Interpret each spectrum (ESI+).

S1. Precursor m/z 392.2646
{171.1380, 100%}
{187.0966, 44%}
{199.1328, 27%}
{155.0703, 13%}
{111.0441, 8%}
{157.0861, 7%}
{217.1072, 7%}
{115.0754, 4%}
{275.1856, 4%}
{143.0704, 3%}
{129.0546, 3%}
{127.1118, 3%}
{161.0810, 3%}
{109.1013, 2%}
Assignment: Likely formula C19H34O7 ([M+NH4]+, ion C19H38NO7+). Retention 10.5 min.

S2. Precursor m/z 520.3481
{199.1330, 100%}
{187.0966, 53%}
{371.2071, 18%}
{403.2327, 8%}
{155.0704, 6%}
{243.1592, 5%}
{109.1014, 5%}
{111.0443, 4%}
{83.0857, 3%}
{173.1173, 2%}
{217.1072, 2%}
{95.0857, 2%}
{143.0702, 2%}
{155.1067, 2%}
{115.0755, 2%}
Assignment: Likely formula C26H46O9 ([M+NH4]+, ion C26H50NO9+). Retention 10.6 min.

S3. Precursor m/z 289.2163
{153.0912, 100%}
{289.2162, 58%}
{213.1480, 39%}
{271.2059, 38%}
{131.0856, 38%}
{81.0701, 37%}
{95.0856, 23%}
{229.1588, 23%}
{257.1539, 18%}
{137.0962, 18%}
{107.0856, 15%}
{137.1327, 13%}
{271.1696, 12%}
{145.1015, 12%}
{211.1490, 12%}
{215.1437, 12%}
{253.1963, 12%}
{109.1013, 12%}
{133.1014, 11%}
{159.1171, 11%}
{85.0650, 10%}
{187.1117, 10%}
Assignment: Composition C19H29O2+; not identified further. Retention 10.6 min.

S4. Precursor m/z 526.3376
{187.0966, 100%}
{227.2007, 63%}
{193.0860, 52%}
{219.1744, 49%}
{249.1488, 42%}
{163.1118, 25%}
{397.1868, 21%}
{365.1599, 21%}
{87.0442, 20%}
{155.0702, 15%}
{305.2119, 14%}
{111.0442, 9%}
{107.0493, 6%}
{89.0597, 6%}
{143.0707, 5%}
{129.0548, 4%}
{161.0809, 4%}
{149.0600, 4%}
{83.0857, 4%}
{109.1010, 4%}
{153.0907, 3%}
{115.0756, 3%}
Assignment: Likely formula C28H44O8 ([M+NH4]+, ion C28H48NO8+). Likely class: Fatty Acyls. Retention 10.7 min.

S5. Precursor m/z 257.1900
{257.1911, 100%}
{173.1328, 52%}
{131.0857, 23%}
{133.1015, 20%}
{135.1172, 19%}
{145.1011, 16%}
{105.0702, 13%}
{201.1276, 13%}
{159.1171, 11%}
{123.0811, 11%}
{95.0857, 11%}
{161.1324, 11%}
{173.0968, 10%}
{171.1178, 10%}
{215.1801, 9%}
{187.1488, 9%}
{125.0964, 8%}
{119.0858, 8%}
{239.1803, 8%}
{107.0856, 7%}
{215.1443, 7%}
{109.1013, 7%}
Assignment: Composition C18H25O+; not identified further. Retention 10.8 min.

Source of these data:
Source given for the study: environmental samples
MS platform: Q Exactive
Study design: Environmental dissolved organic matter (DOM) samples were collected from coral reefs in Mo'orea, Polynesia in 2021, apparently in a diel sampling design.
Material: reef water dissolved organic matter
Setting: coral reef
Title: Moorea2021 Diel PearlJam Recharge
MassIVE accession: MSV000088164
